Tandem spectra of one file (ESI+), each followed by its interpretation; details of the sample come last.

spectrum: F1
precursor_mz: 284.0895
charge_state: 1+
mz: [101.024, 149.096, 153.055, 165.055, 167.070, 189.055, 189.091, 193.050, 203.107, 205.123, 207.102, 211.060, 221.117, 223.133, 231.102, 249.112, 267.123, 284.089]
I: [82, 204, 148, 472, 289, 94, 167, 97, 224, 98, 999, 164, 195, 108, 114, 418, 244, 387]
ion: ["C4H5O3+", "C10H13O+", "C8H9O3+", "C9H9O3+", "C9H11O3+", "C11H9O3+ (C3H6NNaO lost)", "C12H13O2+ (C2H2NNaO2 lost)", "C10H9O4+ (C4H6NNa lost)", "C13H15O2+ (CNNaO2 lost)", null, "C12H15O3+ (C2NNaO lost)", "C11H10NNaO2+•", null, null, "C14H15O3+ (NNaO lost)", null, null, "C14H15NNaO4+ (precursor)"]
ID: C14H15NNaO4+; most likely C14H15NO4 as [M+Na]+. No structure assigned. Another ion of the same compound would help confirm this. (p = 0.91). It comes off at 3.3 min.

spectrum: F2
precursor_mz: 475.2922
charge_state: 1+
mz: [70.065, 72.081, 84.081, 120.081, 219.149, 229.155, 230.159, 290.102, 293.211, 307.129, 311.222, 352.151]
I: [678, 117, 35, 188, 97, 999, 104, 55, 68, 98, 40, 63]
ion: ["C4H8N+", "C4H10N+", null, "C8H10N+", "C13H19N2O+", "C11H21N2O3+", null, "C15H16NO5+", "C18H29O3+", "C15H19N2O5+", "C18H31O4+", null]
ID: C25H39N4O5+; most likely C25H38N4O5 as [M+H]+. No structure assigned. Class: Polypeptides. (p = 0.99). It comes off at 3.1 min.
Possible structures for C25H38N4O5 [M+H]+ (probability): CCC(C)C(NC(=O)C1CCCN1C(=O)C(Cc1ccccc1)NC(=O)C(N)C(C)C)C(=O)O (in silico) (0.08) | CC(C)CC(NC(=O)C1CCCN1C(=O)C(Cc1ccccc1)NC(=O)C(N)C(C)C)C(=O)O (in silico) (0.07) | something else (0.85)

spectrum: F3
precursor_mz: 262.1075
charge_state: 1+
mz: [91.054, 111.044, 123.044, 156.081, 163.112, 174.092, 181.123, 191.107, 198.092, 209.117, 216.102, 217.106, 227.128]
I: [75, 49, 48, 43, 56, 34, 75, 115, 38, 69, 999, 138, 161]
ion: ["C7H7+", "C6H7O2+", "C7H7O2+", "C11H10N+", "C11H15O+ (C3HNO3 lost)", null, null, "C12H15O2+ (C2HNO2 lost)", null, null, "C13H14NO2+ (CH2O2 lost)", null, null]
ID: C14H16NO4+; most likely C14H15NO4 as [M+H]+. No structure assigned. (p = 0.95). It comes off at 3.3 min.

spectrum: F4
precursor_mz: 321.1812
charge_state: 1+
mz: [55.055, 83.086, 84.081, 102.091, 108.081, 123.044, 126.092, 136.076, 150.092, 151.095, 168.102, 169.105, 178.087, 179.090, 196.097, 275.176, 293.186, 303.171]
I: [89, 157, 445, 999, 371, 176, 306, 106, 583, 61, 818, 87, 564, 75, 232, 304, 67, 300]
ion: ["C4H7+", "C6H11+", "C5H10N+", "C5H12NO+", "C7H10N+", "C7H7O2+", "C7H12NO+", "C8H10NO+", "C9H12NO+", null, "C9H14NO2+", null, "C10H12NO2+", null, "C10H14NO3+", "C16H23N2O2+ (CH2O2 lost)", "C16H25N2O3+ (CO lost)", "C17H23N2O3+ (H2O lost)"]
ID: The ion is C17H25N2O4+. (p = 1.00). It comes off at 3.3 min.

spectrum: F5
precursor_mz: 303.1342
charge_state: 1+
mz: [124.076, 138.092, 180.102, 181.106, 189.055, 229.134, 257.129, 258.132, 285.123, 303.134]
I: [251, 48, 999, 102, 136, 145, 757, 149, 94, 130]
ion: ["C7H10NO+", "C8H12NO+", "C10H14NO2+", null, "C11H9O3+", "C14H17N2O+ (C2H2O3 lost)", "C15H17N2O2+ (CH2O2 lost)", null, "C16H17N2O3+ (H2O lost)", "C16H19N2O4+ (precursor)"]
ID: The ion is C16H19N2O4+. (p = 0.99). It comes off at 3.2 min.

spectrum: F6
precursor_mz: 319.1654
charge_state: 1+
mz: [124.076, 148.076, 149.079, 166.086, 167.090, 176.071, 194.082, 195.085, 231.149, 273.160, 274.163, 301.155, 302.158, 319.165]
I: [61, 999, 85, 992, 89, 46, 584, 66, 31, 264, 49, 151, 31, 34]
ion: ["C7H10NO+", "C9H10NO+", null, "C9H12NO2+", null, "C10H10NO2+", "C10H12NO3+", null, null, "C16H21N2O2+ (CH2O2 lost)", null, "C17H21N2O3+ (H2O lost)", null, "C17H23N2O4+ (precursor)"]
ID: C17H23N2O4+; most likely C17H22N2O4 as [M+H]+. No structure assigned. (p = 0.96). It comes off at 3.3 min.

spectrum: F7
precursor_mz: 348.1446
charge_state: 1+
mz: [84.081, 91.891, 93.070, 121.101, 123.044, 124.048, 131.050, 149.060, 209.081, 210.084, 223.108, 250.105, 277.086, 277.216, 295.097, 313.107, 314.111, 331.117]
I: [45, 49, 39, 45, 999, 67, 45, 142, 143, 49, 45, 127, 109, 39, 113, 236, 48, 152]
ion: [null, null, null, "C9H13+", "C7H7O2+", null, "C9H7O+", "C9H9O2+", "C11H13O4+", null, null, null, "C18H13O3+ (H9NO3 lost)", null, "C18H15O4+ (2 H2O + NH3 lost)", "C18H17O5+ (H2O + NH3 lost)", null, "C18H19O6+ (NH3 lost)"]
ID: C18H22NO6+; most likely C18H18O6 as [M+NH4]+. No structure assigned. Class: Furanoid lignans. (p = 0.95). It comes off at 3.2 min.
Possible structures for C18H18O6 [M+NH4]+ (probability): 3,4-bis[(3,4-dihydroxyphenyl)methyl]oxolan-2-one, O=C1OCC(Cc2ccc(O)c(O)c2)C1Cc1ccc(O)c(O)c1 (0.48) | 4,4-bis[(3,4-dihydroxyphenyl)methyl]oxolan-2-one, O=C1CC(Cc2ccc(O)c(O)c2)(Cc2ccc(O)c(O)c2)CO1 (0.05) | something else (0.47)

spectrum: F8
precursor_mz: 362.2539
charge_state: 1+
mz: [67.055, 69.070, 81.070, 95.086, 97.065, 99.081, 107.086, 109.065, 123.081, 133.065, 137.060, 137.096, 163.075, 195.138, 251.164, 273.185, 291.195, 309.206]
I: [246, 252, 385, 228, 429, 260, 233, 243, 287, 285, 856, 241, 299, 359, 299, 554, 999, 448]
ion: ["C5H7+", "C5H9+", "C6H9+", "C7H11+", "C6H9O+", "C6H11O+", "C8H11+", "C7H9O+", "C8H11O+", "C9H9O+", "C8H9O2+", "C9H13O+", "C10H11O2+", "C12H19O2+", "C15H23O3+", "C18H25O2+ (H11NO4 lost)", "C18H27O3+ (H9NO3 lost)", "C18H29O4+ (2 H2O + NH3 lost)"]
ID: C18H36NO6+; most likely C18H32O6 as [M+NH4]+. No structure assigned. (p = 0.99). It comes off at 3.1 min.

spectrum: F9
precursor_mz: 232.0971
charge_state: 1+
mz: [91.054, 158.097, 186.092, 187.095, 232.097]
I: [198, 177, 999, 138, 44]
ion: ["C7H7+", "C11H12N+ (C2H2O3 lost)", "C12H12NO+ (CH2O2 lost)", null, "C13H14NO3+ (precursor)"]
ID: C13H14NO3+; most likely C13H13NO3 as [M+H]+. No structure assigned. (p = 0.89). It comes off at 3.1 min.

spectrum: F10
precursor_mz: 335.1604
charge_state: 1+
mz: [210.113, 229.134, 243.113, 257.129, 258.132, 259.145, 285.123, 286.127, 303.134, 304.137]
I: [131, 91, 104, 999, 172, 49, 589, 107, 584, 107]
ion: ["C11H16NO3+", "C14H17N2O+", "C14H15N2O2+ (C3H8O3 lost)", "C15H17N2O2+ (C2H6O3 lost)", null, "C15H19N2O2+ (C2H4O3 lost)", "C16H17N2O3+ (CH6O2 lost)", null, "C16H19N2O4+ (CH4O lost)", null]
ID: C17H23N2O5+; most likely C17H22N2O5 as [M+H]+. No structure assigned. (p = 0.99). It comes off at 3.3 min.

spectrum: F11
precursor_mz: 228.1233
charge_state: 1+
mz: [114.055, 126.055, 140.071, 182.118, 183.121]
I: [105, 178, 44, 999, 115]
ion: ["C5H8NO2+", "C6H8NO2+", "C7H10NO2+ (C4H8O2 lost)", "C10H16NO2+ (CH2O2 lost)", null]
ID: C11H18NO4+; most likely C11H17NO4 as [M+H]+. No structure assigned. (p = 0.99). It comes off at 3.1 min.
Possible structures for C11H17NO4 [M+H]+ (probability): 2-(2,6-dioxopiperidin-1-yl)-4-methylpentanoic acid, CC(C)CC(C(=O)O)N1C(=O)CCCC1=O (0.15) | 2-(2,6-dioxopiperidin-1-yl)-3-methylpentanoic acid, CCC(C)C(C(=O)O)N1C(=O)CCCC1=O (0.14) | 2-(2,6-dioxopiperidin-1-yl)hexanoic acid, CCCCC(C(=O)O)N1C(=O)CCCC1=O (0.08) | something else (0.63)

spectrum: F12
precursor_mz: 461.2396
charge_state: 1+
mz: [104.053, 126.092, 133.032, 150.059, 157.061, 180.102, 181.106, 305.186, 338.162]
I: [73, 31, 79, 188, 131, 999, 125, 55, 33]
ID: No annotation. It comes off at 3.2 min.

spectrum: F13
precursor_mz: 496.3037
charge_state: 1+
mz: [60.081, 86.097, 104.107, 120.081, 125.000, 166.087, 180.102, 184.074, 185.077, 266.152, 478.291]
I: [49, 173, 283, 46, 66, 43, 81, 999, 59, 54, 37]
ion: ["C3H10N+", "C5H12N+", "C5H14NO+", "C8H10N+", "C2H6O4P+", "C9H12NO2+", "C10H14NO2+", "C5H15NO4P+", null, "C11H25NO4P+", null]
ID: [M+H]+ of PC 15:0, C23H46NO8P. (p = 0.91). It comes off at 3.3 min.

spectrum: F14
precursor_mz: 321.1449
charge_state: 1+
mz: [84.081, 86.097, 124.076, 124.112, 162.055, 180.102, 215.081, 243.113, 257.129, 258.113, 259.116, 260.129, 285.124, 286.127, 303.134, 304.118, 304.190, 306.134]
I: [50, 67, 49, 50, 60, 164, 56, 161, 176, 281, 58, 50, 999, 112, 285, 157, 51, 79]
ion: ["C5H10N+", "C5H12N+", "C7H10NO+", "C8H14N+", "C9H8NO2+", "C10H14NO2+", "C12H11N2O2+", "C14H15N2O2+ (C2H6O3 lost)", "C15H17N2O2+ (CH2O2 + H2O lost)", "C15H16NO3+ (CH5NO2 lost)", null, "C15H18NO3+ (CH3NO2 lost)", "C16H17N2O3+ (2 H2O lost)", null, "C16H19N2O4+ (H2O lost)", "C16H18NO5+ (NH3 lost)", null, null]
ID: C16H21N2O5+; most likely C16H20N2O5 as [M+H]+. No structure assigned. (p = 0.86). It comes off at 3.0 min.

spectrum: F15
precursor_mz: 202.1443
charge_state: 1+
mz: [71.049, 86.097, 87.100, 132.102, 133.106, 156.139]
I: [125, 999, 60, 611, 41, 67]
ion: ["C4H7O+", "C5H12N+", null, "C6H14NO2+ (C4H6O lost)", null, "C9H18NO+ (CH2O2 lost)"]
ID: C10H20NO3+; most likely C10H19NO3 as [M+H]+. No structure assigned. (p = 1.00). It comes off at 3.2 min.

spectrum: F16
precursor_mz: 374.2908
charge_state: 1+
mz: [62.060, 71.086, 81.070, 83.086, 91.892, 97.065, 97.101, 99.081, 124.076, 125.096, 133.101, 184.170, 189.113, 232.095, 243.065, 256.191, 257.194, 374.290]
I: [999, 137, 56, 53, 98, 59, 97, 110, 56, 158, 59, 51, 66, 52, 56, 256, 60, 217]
ion: ["C2H8NO+", "C5H11+", "C6H9+", "C6H11+", null, "C6H9O+", "C7H13+", "C6H11O+", "C7H10NO+", "C8H13O+", "C10H13+", "C11H22NO+", "C9H17O4+", null, null, "C14H26NO3+", null, "C20H40NO5+ (precursor)"]
ID: C20H40NO5+; most likely C20H39NO5 as [M+H]+. No structure assigned. (p = 0.88). It comes off at 3.3 min.

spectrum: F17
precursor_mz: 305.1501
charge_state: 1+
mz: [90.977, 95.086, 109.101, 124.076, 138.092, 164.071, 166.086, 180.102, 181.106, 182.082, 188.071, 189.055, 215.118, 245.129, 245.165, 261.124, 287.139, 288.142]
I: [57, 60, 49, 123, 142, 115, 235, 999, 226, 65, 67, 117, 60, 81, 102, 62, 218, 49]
ion: [null, "C7H11+", "C8H13+", "C7H10NO+", "C8H12NO+", "C9H10NO2+", "C9H12NO2+", "C10H14NO2+", null, "C9H12NO3+", "C11H10NO2+", "C11H9O3+", "C13H15N2O+ (C3H6O3 lost)", "C14H17N2O2+ (C2H4O2 lost)", null, "C14H17N2O3+ (C2H4O lost)", "C16H19N2O3+ (H2O lost)", null]
ID: C16H21N2O4+; most likely C16H20N2O4 as [M+H]+. No structure assigned. (p = 0.91). It comes off at 3.1 min.

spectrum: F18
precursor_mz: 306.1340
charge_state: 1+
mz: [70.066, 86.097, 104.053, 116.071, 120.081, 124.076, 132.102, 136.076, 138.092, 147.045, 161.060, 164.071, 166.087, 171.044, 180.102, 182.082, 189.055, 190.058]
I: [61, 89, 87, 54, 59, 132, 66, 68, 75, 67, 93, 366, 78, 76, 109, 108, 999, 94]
ion: ["C4H8N+", "C5H12N+", null, "C5H10NO2+", "C8H10N+", "C7H10NO+", "C6H14NO2+", "C8H10NO+", "C8H12NO+", "C9H7O2+", "C10H9O2+", "C9H10NO2+", "C9H12NO2+", "C11H7O2+", "C10H14NO2+", "C9H12NO3+", "C11H9O3+", null]
ID: C16H20NO5+; most likely C16H19NO5 as [M+H]+. No structure assigned. (p = 0.92). It comes off at 3.0 min.
Possible structures for C16H19NO5 [M+H]+ (probability): CC(C)C(NC(=O)C=CC=Cc1ccc(O)c(O)c1)C(=O)O (in silico) (0.15) | CC(C)C(NC(=O)C=CC=Cc1cc(O)cc(O)c1)C(=O)O (in silico) (0.06) | something else (0.79)

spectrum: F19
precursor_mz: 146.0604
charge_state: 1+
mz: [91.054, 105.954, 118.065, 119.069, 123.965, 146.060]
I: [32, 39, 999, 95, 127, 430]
ion: [null, null, "C8H8N+ (CO lost)", null, null, "C9H8NO+ (precursor)"]
ID: The ion is C9H8NO+. Possibly formed in the source. (p = 1.00). It comes off at 2.9 min.

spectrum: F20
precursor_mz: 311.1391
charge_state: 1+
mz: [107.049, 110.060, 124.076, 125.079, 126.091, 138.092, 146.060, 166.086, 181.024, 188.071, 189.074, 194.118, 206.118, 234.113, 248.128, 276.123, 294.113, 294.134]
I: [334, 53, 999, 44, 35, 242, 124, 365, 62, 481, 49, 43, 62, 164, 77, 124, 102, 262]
ion: ["C7H7O+", "C6H8NO+", "C7H10NO+", null, null, "C8H12NO+", "C9H8NO+", "C9H12NO2+", null, "C11H10NO2+", null, null, "C12H16NO2+", "C13H16NO3+ (C5H3N lost)", null, null, "C18H16NO3+ (NH3 lost)", null]
ID: C18H19N2O3+; most likely C18H18N2O3 as [M+H]+. No structure assigned. (p = 0.96). It comes off at 3.0 min.

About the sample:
Species: Homo sapiens
Mass spectrometer: Q Exactive
Preparation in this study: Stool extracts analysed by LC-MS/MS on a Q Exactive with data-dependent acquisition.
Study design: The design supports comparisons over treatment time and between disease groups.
Time: week 14
Clinical group: ulcerative colitis
Material: feces
Study: Untargeted Metabolomics Samples UCSD
Repository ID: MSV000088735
